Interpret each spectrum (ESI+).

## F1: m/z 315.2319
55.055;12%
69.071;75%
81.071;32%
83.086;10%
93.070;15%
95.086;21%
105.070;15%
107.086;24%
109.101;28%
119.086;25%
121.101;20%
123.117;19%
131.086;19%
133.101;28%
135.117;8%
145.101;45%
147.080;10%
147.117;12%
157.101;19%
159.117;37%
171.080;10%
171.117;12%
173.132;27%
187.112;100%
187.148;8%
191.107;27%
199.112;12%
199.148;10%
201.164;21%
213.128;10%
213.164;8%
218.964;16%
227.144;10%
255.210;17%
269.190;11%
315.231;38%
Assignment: Ion formula C21H31O2+; adduct and structure open. Elutes at 11.6 min.
Peaks:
  m/z 55.055 C4H7+
  m/z 69.071 C5H9+
  m/z 81.071 C6H9+
  m/z 83.086 C6H11+
  m/z 93.070 C7H9+
  m/z 95.086 C7H11+
  m/z 105.070 C8H9+
  m/z 107.086 C8H11+
  m/z 109.101 C8H13+
  m/z 119.086 C9H11+
  m/z 121.101 C9H13+
  m/z 123.117 C9H15+
  m/z 131.086 C10H11+
  m/z 133.101 C10H13+
  m/z 135.117 C10H15+
  m/z 145.101 C11H13+
  m/z 147.080 C10H11O+
  m/z 147.117 C11H15+
  m/z 157.101 C12H13+
  m/z 159.117 C12H15+
  m/z 171.080 C12H11O+
  m/z 171.117 C13H15+
  m/z 187.112 C13H15O+
  m/z 187.148 C14H19+
  m/z 191.107 C12H15O2+
  m/z 199.112 C14H15O+
  m/z 199.148 C15H19+
  m/z 201.164 C15H21+
  m/z 213.128 C15H17O+
  m/z 213.164 C16H21+
  m/z 227.144 C16H19O+ (loss of C5H12O)
  m/z 269.190 C19H25O+ (loss of C2H6O)
  m/z 315.231 C21H31O2+ precursor

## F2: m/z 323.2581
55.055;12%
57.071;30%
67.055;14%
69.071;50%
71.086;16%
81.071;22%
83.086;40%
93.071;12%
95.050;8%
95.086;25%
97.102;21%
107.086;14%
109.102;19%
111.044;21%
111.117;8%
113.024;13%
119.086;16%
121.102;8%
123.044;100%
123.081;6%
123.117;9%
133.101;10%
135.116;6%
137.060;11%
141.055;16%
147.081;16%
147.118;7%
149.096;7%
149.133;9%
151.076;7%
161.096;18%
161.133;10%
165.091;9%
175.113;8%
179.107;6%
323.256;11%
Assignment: Ion formula C20H35O3+; adduct and structure open. Elutes at 11.5 min.
Peaks:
  m/z 55.055 C4H7+
  m/z 57.071 C4H9+
  m/z 67.055 C5H7+
  m/z 69.071 C5H9+
  m/z 71.086 C5H11+
  m/z 81.071 C6H9+
  m/z 83.086 C6H11+
  m/z 93.071 C7H9+
  m/z 95.050 C6H7O+
  m/z 95.086 C7H11+
  m/z 97.102 C7H13+
  m/z 107.086 C8H11+
  m/z 109.102 C8H13+
  m/z 111.044 C6H7O2+
  m/z 111.117 C8H15+
  m/z 113.024 C5H5O3+
  m/z 119.086 C9H11+
  m/z 121.102 C9H13+
  m/z 123.044 C7H7O2+
  m/z 123.081 C8H11O+
  m/z 123.117 C9H15+
  m/z 133.101 C10H13+
  m/z 135.116 C10H15+
  m/z 137.060 C8H9O2+
  m/z 141.055 C7H9O3+
  m/z 147.081 C10H11O+
  m/z 147.118 C11H15+
  m/z 149.096 C10H13O+
  m/z 149.133 C11H17+
  m/z 151.076 C9H11O2+
  m/z 161.096 C11H13O+
  m/z 161.133 C12H17+
  m/z 165.091 C10H13O2+
  m/z 175.113 C12H15O+
  m/z 179.107 C11H15O2+
  m/z 323.256 C20H35O3+ precursor

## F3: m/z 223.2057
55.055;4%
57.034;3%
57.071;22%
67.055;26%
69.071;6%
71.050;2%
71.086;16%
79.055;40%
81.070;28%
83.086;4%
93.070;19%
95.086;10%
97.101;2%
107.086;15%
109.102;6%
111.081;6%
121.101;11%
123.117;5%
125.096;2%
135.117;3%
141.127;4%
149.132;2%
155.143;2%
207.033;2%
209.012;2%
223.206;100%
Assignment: Ion formula C15H27O+; adduct and structure open. Elutes at 11.6 min.
Peaks:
  m/z 55.055 C4H7+
  m/z 57.034 C3H5O+
  m/z 57.071 C4H9+
  m/z 67.055 C5H7+
  m/z 69.071 C5H9+
  m/z 71.050 C4H7O+
  m/z 71.086 C5H11+
  m/z 79.055 C6H7+
  m/z 81.070 C6H9+
  m/z 83.086 C6H11+
  m/z 93.070 C7H9+
  m/z 95.086 C7H11+
  m/z 97.101 C7H13+
  m/z 107.086 C8H11+
  m/z 109.102 C8H13+
  m/z 111.081 C7H11O+
  m/z 121.101 C9H13+
  m/z 123.117 C9H15+
  m/z 125.096 C8H13O+ (loss of C7H14)
  m/z 135.117 C10H15+ (loss of C5H12O)
  m/z 141.127 C9H17O+ (loss of C6H10)
  m/z 149.132 C11H17+ (loss of C4H10O)
  m/z 155.143 C10H19O+ (loss of C5H8)
  m/z 223.206 C15H27O+ precursor

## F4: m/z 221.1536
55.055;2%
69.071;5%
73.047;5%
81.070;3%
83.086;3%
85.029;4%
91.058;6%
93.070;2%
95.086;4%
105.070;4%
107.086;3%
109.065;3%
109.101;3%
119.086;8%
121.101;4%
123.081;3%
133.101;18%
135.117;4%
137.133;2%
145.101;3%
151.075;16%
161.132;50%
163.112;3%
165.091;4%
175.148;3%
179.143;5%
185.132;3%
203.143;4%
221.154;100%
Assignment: Ion formula C14H21O2+; adduct and structure open. Elutes at 10.9 min.
Peaks:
  m/z 55.055 C4H7+
  m/z 69.071 C5H9+
  m/z 81.070 C6H9+
  m/z 83.086 C6H11+
  m/z 85.029 C4H5O2+
  m/z 93.070 C7H9+
  m/z 95.086 C7H11+
  m/z 105.070 C8H9+
  m/z 107.086 C8H11+
  m/z 109.065 C7H9O+
  m/z 109.101 C8H13+
  m/z 119.086 C9H11+
  m/z 121.101 C9H13+
  m/z 123.081 C8H11O+ (loss of C6H10O)
  m/z 133.101 C10H13+ (loss of C4H8O2)
  m/z 135.117 C10H15+ (loss of C4H6O2)
  m/z 137.133 C10H17+ (loss of C4H4O2)
  m/z 145.101 C11H13+ (loss of C3H8O2)
  m/z 151.075 C9H11O2+ (loss of C5H10)
  m/z 161.132 C12H17+ (loss of C2H4O2)
  m/z 163.112 C11H15O+ (loss of C3H6O)
  m/z 165.091 C10H13O2+ (loss of C4H8)
  m/z 175.148 C13H19+ (loss of CH2O2)
  m/z 179.143 C12H19O+ (loss of C2H2O)
  m/z 185.132 C14H17+ (loss of 2 H2O)
  m/z 203.143 C14H19O+ (loss of H2O)
  m/z 221.154 C14H21O2+ precursor

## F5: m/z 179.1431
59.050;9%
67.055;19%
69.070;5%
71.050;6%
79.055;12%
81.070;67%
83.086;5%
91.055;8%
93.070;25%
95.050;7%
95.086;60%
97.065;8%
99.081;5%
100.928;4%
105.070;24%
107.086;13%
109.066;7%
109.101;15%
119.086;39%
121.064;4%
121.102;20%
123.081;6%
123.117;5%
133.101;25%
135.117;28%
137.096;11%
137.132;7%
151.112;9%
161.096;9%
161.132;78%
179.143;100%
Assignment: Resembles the [M+H-2H2O]+ spectrum of 10-Hydroxydecanoic acid (O=C(O)CCCCCCCCCO, m/z 153.1274); the precursor differs by +C2H2. That gives C12H19O+. Likely change: C2H2 more (two carbons and a double bond). The scaffold is a hypothesis. Elutes at 11.2 min.
Peaks:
  m/z 59.050 C3H7O+
  m/z 67.055 C5H7+
  m/z 69.070 C5H9+
  m/z 71.050 C4H7O+
  m/z 79.055 C6H7+
  m/z 81.070 C6H9+ (loss of C6H10O)
  m/z 83.086 C6H11+ (loss of C6H8O)
  m/z 91.055 C7H7+ (loss of C5H12O)
  m/z 93.070 C7H9+ (loss of C5H10O)
  m/z 95.050 C6H7O+ (loss of C6H12)
  m/z 95.086 C7H11+ (loss of C5H8O)
  m/z 97.065 C6H9O+ (loss of C6H10)
  m/z 105.070 C8H9+ (loss of C4H10O)
  m/z 107.086 C8H11+ (loss of C4H8O)
  m/z 109.066 C7H9O+ (loss of C5H10)
  m/z 109.101 C8H13+ (loss of C4H6O)
  m/z 119.086 C9H11+ (loss of C3H8O)
  m/z 121.064 C8H9O+ (loss of C4H10)
  m/z 121.102 C9H13+ (loss of C3H6O)
  m/z 123.081 C8H11O+ (loss of C4H8)
  m/z 133.101 C10H13+ (loss of C2H6O)
  m/z 135.117 C10H15+ (loss of C2H4O)
  m/z 137.096 C9H13O+ (loss of C3H6)
  m/z 137.132 C10H17+ (loss of C2H2O)
  m/z 151.112 C10H15O+ (loss of C2H4)
  m/z 161.132 C12H17+ (loss of H2O)
  m/z 179.143 C12H19O+ precursor

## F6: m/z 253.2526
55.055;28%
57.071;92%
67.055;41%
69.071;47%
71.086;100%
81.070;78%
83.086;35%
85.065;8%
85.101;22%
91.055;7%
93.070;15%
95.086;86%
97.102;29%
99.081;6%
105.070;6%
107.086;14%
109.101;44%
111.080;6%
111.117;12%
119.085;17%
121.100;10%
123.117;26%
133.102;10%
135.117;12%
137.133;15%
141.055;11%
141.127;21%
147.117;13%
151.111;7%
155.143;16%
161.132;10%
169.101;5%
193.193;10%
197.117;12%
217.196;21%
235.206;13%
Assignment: Ion formula C17H33O+; adduct and structure open. Elutes at 11.4 min.
Peaks:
  m/z 55.055 C4H7+
  m/z 57.071 C4H9+
  m/z 67.055 C5H7+
  m/z 69.071 C5H9+
  m/z 71.086 C5H11+
  m/z 81.070 C6H9+
  m/z 83.086 C6H11+
  m/z 85.065 C5H9O+
  m/z 85.101 C6H13+
  m/z 93.070 C7H9+
  m/z 95.086 C7H11+
  m/z 97.102 C7H13+
  m/z 99.081 C6H11O+
  m/z 107.086 C8H11+
  m/z 109.101 C8H13+
  m/z 111.080 C7H11O+
  m/z 111.117 C8H15+
  m/z 123.117 C9H15+
  m/z 135.117 C10H15+
  m/z 137.133 C10H17+
  m/z 141.127 C9H17O+
  m/z 155.143 C10H19O+ (loss of C7H14)

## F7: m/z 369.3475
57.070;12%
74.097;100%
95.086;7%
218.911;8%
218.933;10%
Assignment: Ion formula C22H45N2O2+; adduct and structure open. Elutes at 11.6 min.
Peaks:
  m/z 57.070 C4H9+
  m/z 74.097 C4H12N+
  m/z 95.086 C7H11+

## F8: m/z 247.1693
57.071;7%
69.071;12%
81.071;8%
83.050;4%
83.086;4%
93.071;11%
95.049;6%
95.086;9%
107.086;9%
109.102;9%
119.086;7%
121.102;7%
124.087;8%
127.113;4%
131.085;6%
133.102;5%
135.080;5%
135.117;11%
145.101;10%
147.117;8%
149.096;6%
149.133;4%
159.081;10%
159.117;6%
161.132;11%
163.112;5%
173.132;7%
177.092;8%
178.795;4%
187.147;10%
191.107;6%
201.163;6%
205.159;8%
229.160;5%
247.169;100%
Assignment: Ion formula C16H23O2+; adduct and structure open. Elutes at 11.6 min.
Peaks:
  m/z 57.071 C4H9+
  m/z 69.071 C5H9+
  m/z 81.071 C6H9+
  m/z 83.050 C5H7O+
  m/z 83.086 C6H11+
  m/z 93.071 C7H9+
  m/z 95.049 C6H7O+
  m/z 95.086 C7H11+
  m/z 107.086 C8H11+
  m/z 109.102 C8H13+
  m/z 119.086 C9H11+
  m/z 121.102 C9H13+
  m/z 131.085 C10H11+
  m/z 133.102 C10H13+
  m/z 135.080 C9H11O+
  m/z 135.117 C10H15+
  m/z 145.101 C11H13+
  m/z 147.117 C11H15+
  m/z 149.096 C10H13O+ (loss of C6H10O)
  m/z 149.133 C11H17+ (loss of C5H6O2)
  m/z 159.081 C11H11O+ (loss of C5H12O)
  m/z 159.117 C12H15+ (loss of C4H8O2)
  m/z 161.132 C12H17+ (loss of C4H6O2)
  m/z 163.112 C11H15O+ (loss of C5H8O)
  m/z 173.132 C13H17+ (loss of C3H6O2)
  m/z 177.092 C11H13O2+ (loss of C5H10)
  m/z 191.107 C12H15O2+ (loss of C4H8)
  m/z 205.159 C14H21O+ (loss of C2H2O)
  m/z 247.169 C16H23O2+ precursor

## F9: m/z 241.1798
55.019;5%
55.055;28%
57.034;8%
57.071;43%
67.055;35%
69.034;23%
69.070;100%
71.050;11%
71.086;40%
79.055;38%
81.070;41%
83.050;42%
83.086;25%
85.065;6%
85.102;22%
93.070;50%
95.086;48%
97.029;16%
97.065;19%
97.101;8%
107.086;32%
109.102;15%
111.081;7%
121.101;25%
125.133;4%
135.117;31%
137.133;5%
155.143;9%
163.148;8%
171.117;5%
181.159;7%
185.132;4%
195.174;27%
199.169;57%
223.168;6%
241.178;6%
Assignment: Ion formula C14H25O3+; adduct and structure open. Elutes at 10.9 min.
Chance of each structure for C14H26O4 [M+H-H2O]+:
  CCCCCCCCCC(=O)CC(O)CC(=O)O (in silico) (0.10)
  none of these (0.90)
Peaks:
  m/z 55.019 C3H3O+
  m/z 55.055 C4H7+
  m/z 57.034 C3H5O+
  m/z 57.071 C4H9+
  m/z 67.055 C5H7+
  m/z 69.034 C4H5O+
  m/z 69.070 C5H9+
  m/z 71.050 C4H7O+
  m/z 71.086 C5H11+
  m/z 79.055 C6H7+
  m/z 81.070 C6H9+
  m/z 83.050 C5H7O+
  m/z 83.086 C6H11+
  m/z 85.065 C5H9O+
  m/z 85.102 C6H13+
  m/z 93.070 C7H9+
  m/z 95.086 C7H11+
  m/z 97.029 C5H5O2+
  m/z 97.065 C6H9O+
  m/z 97.101 C7H13+
  m/z 107.086 C8H11+
  m/z 109.102 C8H13+
  m/z 111.081 C7H11O+
  m/z 121.101 C9H13+
  m/z 125.133 C9H17+
  m/z 135.117 C10H15+
  m/z 137.133 C10H17+
  m/z 155.143 C10H19O+ (loss of C4H6O2)
  m/z 163.148 C12H19+ (loss of C2H6O3)
  m/z 171.117 C13H15+ (loss of CH10O3)
  m/z 181.159 C12H21O+ (loss of C2H4O2)
  m/z 195.174 C13H23O+ (loss of CH2O2)
  m/z 199.169 C12H23O2+ (loss of C2H2O)
  m/z 241.178 C14H25O3+ precursor

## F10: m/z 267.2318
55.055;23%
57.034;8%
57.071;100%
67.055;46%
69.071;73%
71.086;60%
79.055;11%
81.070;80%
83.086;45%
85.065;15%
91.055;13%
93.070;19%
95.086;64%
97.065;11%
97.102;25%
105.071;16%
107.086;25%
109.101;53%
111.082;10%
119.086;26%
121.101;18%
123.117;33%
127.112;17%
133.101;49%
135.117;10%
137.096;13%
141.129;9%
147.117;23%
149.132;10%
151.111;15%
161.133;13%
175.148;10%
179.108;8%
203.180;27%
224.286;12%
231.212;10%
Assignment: Ion formula C17H31O2+; adduct and structure open. Elutes at 11.0 min.
Chance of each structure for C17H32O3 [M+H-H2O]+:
  10-oxoheptadecanoic acid, CCCCCCCC(=O)CCCCCCCCC(=O)O (in silico) (0.13)
  13-oxoheptadecanoic acid, CCCCC(=O)CCCCCCCCCCCC(=O)O (0.04)
  none of these (0.83)
Peaks:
  m/z 55.055 C4H7+
  m/z 57.034 C3H5O+
  m/z 57.071 C4H9+
  m/z 67.055 C5H7+
  m/z 69.071 C5H9+
  m/z 71.086 C5H11+
  m/z 79.055 C6H7+
  m/z 81.070 C6H9+
  m/z 83.086 C6H11+
  m/z 85.065 C5H9O+
  m/z 91.055 C7H7+
  m/z 93.070 C7H9+
  m/z 95.086 C7H11+
  m/z 97.065 C6H9O+
  m/z 97.102 C7H13+
  m/z 105.071 C8H9+
  m/z 107.086 C8H11+
  m/z 109.101 C8H13+
  m/z 111.082 C7H11O+
  m/z 119.086 C9H11+
  m/z 121.101 C9H13+
  m/z 123.117 C9H15+
  m/z 127.112 C8H15O+
  m/z 133.101 C10H13+
  m/z 135.117 C10H15+
  m/z 137.096 C9H13O+
  m/z 141.129 C9H17O+
  m/z 149.132 C11H17+
  m/z 151.111 C10H15O+
  m/z 203.180 C15H23+ (loss of C2H8O2)
  m/z 231.212 C17H27+ (loss of 2 H2O)

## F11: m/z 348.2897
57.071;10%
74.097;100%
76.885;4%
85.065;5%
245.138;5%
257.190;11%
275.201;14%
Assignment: Ion formula C22H38NO2+; adduct and structure open. Elutes at 10.8 min.
Peaks:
  m/z 57.071 C4H9+
  m/z 74.097 C4H12N+
  m/z 85.065 C5H9O+
  m/z 275.201 C18H27O2+ (loss of C4H11N)

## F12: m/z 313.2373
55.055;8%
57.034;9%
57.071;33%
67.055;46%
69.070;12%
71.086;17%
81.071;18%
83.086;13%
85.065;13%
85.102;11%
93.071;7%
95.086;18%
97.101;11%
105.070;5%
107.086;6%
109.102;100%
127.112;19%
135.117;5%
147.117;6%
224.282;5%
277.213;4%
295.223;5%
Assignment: Ion formula C18H33O4+; adduct and structure open. Elutes at 11.3 min.
Chance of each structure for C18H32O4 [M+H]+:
  2-octanoyloxyethenyl octanoate, CCCCCCCC(=O)OC=COC(=O)CCCCCCC (0.11)
  none of these (0.89)
Peaks:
  m/z 55.055 C4H7+
  m/z 57.034 C3H5O+
  m/z 57.071 C4H9+
  m/z 67.055 C5H7+
  m/z 69.070 C5H9+
  m/z 71.086 C5H11+
  m/z 81.071 C6H9+
  m/z 83.086 C6H11+
  m/z 85.065 C5H9O+
  m/z 85.102 C6H13+
  m/z 93.071 C7H9+
  m/z 95.086 C7H11+
  m/z 97.101 C7H13+
  m/z 105.070 C8H9+
  m/z 107.086 C8H11+
  m/z 109.102 C8H13+
  m/z 127.112 C8H15O+
  m/z 135.117 C10H15+
  m/z 147.117 C11H15+

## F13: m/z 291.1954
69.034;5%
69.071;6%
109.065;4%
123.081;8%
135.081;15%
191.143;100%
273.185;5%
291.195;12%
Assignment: Ion formula C18H27O3+; adduct and structure open. Elutes at 11.2 min.
Peaks:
  m/z 69.034 C4H5O+
  m/z 69.071 C5H9+
  m/z 109.065 C7H9O+
  m/z 123.081 C8H11O+
  m/z 135.081 C9H11O+
  m/z 191.143 C13H19O+
  m/z 273.185 C18H25O2+ (loss of H2O)
  m/z 291.195 C18H27O3+ precursor

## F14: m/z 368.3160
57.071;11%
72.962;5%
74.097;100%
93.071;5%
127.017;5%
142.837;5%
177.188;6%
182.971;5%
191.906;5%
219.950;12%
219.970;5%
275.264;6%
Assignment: Ion formula C22H42NO3+; adduct and structure open. Elutes at 11.0 min.
Peaks:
  m/z 57.071 C4H9+
  m/z 74.097 C4H12N+
  m/z 93.071 C7H9+

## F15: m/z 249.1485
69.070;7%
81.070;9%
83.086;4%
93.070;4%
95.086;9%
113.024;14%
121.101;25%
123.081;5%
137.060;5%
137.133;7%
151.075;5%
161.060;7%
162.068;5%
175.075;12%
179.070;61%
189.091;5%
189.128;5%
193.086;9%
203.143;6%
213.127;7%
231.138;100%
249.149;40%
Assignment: C15H21O3+; most likely C15H20O3 as [M+H]+. No structure assigned. Elutes at 11.1 min.
Peaks:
  m/z 69.070 C5H9+
  m/z 81.070 C6H9+
  m/z 83.086 C6H11+
  m/z 93.070 C7H9+
  m/z 95.086 C7H11+
  m/z 113.024 C5H5O3+
  m/z 121.101 C9H13+
  m/z 123.081 C8H11O+
  m/z 137.060 C8H9O2+
  m/z 137.133 C10H17+
  m/z 151.075 C9H11O2+ (loss of C6H10O)
  m/z 161.060 C10H9O2+ (loss of C5H12O)
  m/z 175.075 C11H11O2+ (loss of C4H10O)
  m/z 179.070 C10H11O3+ (loss of C5H10)
  m/z 189.091 C12H13O2+ (loss of C3H8O)
  m/z 189.128 C13H17O+ (loss of C2H4O2)
  m/z 193.086 C11H13O3+ (loss of C4H8)
  m/z 203.143 C14H19O+ (loss of CH2O2)
  m/z 213.127 C15H17O+ (loss of 2 H2O)
  m/z 231.138 C15H19O2+ (loss of H2O)
  m/z 249.149 C15H21O3+ precursor

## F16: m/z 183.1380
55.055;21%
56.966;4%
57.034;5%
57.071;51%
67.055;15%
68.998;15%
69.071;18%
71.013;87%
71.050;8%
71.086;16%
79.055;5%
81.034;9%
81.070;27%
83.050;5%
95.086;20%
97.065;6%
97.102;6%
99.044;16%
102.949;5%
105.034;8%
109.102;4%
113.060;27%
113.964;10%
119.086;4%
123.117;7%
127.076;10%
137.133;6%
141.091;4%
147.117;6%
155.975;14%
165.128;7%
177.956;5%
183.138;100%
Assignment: C11H19O2+; most likely C11H18O2 as [M+H]+. No structure assigned. Elutes at 11.6 min.
Chance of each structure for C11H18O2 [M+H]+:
  2-hexyl-2,3-dihydropyran-4-one, CCCCCCC1CC(=O)C=CO1 (0.18)
  4-hexyl-3-hydroxycyclopent-2-en-1-one, CCCCCCC1CC(=O)C=C1O (0.04)
  3-methyl-2-pentyl-2,3-dihydropyran-4-one, CCCCCC1OC=CC(=O)C1C (0.04)
  2-methyl-2-pentyl-3H-pyran-4-one, CCCCCC1(C)CC(=O)C=CO1 (0.04)
  none of these (0.70)
Peaks:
  m/z 55.055 C4H7+
  m/z 57.034 C3H5O+
  m/z 57.071 C4H9+
  m/z 67.055 C5H7+
  m/z 68.998 C3HO2+
  m/z 69.071 C5H9+
  m/z 71.013 C3H3O2+
  m/z 71.050 C4H7O+
  m/z 71.086 C5H11+
  m/z 79.055 C6H7+
  m/z 81.034 C5H5O+
  m/z 81.070 C6H9+
  m/z 83.050 C5H7O+
  m/z 95.086 C7H11+ (loss of C4H8O2)
  m/z 97.065 C6H9O+ (loss of C5H10O)
  m/z 97.102 C7H13+ (loss of C4H6O2)
  m/z 99.044 C5H7O2+ (loss of C6H12)
  m/z 109.102 C8H13+ (loss of C3H6O2)
  m/z 113.060 C6H9O2+ (loss of C5H10)
  m/z 119.086 C9H11+ (loss of C2H8O2)
  m/z 123.117 C9H15+ (loss of C2H4O2)
  m/z 127.076 C7H11O2+ (loss of C4H8)
  m/z 137.133 C10H17+ (loss of CH2O2)
  m/z 141.091 C8H13O2+ (loss of C3H6)
  m/z 147.117 C11H15+ (loss of 2 H2O)
  m/z 165.128 C11H17O+ (loss of H2O)
  m/z 183.138 C11H19O2+ precursor

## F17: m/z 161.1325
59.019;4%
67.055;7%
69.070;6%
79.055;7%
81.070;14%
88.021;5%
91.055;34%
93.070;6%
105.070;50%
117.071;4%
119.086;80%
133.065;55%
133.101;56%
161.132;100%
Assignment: Ion formula C12H17+; adduct and structure open. Elutes at 11.3 min.
Chance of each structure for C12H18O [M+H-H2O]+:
  1-ethenyl-2-methyl-5-prop-1-en-2-ylcyclohex-2-en-1-ol, C=CC1(O)CC(C(=C)C)CC=C1C (0.03)
  CC1(C)C2CC=C(C3(O)CC3)C1C2 (0.03)
  3-(6,6-dimethyl-2-bicyclo[3.1.1]hept-2-enyl)prop-2-en-1-ol, CC1(C)C2CC=C(C=CCO)C1C2 (0.03)
  4,7-dimethyl-2,3,4,4a,5,6-hexahydronaphthalen-2-ol, CC1=CC2=CC(O)CC(C)C2CC1 (0.03)
  none of these (0.88)
Peaks:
  m/z 67.055 C5H7+ (loss of C7H10)
  m/z 69.070 C5H9+ (loss of C7H8)
  m/z 79.055 C6H7+ (loss of C6H10)
  m/z 81.070 C6H9+ (loss of C6H8)
  m/z 91.055 C7H7+ (loss of C5H10)
  m/z 93.070 C7H9+ (loss of C5H8)
  m/z 105.070 C8H9+ (loss of C4H8)
  m/z 117.071 C9H9+ (loss of C3H8)
  m/z 119.086 C9H11+ (loss of C3H6)
  m/z 133.101 C10H13+ (loss of C2H4)
  m/z 161.132 C12H17+ precursor

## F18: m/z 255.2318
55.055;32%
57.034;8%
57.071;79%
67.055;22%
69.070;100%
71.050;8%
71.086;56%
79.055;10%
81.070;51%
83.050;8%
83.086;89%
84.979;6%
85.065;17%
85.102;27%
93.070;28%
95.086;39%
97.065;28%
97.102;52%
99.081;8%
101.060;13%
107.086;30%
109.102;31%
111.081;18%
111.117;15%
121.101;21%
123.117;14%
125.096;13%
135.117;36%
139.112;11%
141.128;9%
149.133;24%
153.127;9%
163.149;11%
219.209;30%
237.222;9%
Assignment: Ion formula C16H31O2+; adduct and structure open. Elutes at 11.6 min.
Peaks:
  m/z 55.055 C4H7+
  m/z 57.034 C3H5O+
  m/z 57.071 C4H9+
  m/z 67.055 C5H7+
  m/z 69.070 C5H9+
  m/z 71.050 C4H7O+
  m/z 71.086 C5H11+
  m/z 79.055 C6H7+
  m/z 81.070 C6H9+
  m/z 83.050 C5H7O+
  m/z 83.086 C6H11+
  m/z 85.065 C5H9O+
  m/z 85.102 C6H13+
  m/z 93.070 C7H9+
  m/z 95.086 C7H11+
  m/z 97.065 C6H9O+
  m/z 97.102 C7H13+
  m/z 99.081 C6H11O+
  m/z 101.060 C5H9O2+
  m/z 107.086 C8H11+
  m/z 109.102 C8H13+
  m/z 111.081 C7H11O+
  m/z 111.117 C8H15+
  m/z 121.101 C9H13+
  m/z 123.117 C9H15+
  m/z 125.096 C8H13O+
  m/z 135.117 C10H15+
  m/z 139.112 C9H15O+
  m/z 141.128 C9H17O+
  m/z 153.127 C10H17O+
  m/z 237.222 C16H29O+ (loss of H2O)

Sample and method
Organism or sample type: Fischerella muscicola PCC 7414
Mass spectrometer: Q Exactive HF
Material: culture supernatant
Extract: solid phase extraction
Setting: shaking flask culture
Data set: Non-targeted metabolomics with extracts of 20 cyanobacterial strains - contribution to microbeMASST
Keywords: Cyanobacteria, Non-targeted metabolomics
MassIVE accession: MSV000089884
